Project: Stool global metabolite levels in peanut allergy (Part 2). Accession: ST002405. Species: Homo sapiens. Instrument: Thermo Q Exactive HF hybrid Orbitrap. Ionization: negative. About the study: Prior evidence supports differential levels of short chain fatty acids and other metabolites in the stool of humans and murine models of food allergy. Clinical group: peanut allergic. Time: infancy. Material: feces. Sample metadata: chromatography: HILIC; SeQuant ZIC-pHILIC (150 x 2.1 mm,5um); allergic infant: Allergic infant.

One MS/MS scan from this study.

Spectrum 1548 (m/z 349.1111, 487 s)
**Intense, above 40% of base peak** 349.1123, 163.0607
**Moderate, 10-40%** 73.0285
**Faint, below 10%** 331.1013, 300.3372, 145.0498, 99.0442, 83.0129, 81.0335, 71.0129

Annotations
1548 (349.1111): Ion formula C12H22NaO10-; adduct and structure open. Another ion of the same compound would help confirm this.
Peaks:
  349.1123 C12H22NaO10- precursor
  331.1013 C12H20NaO9-
  163.0607 C6H11O5-
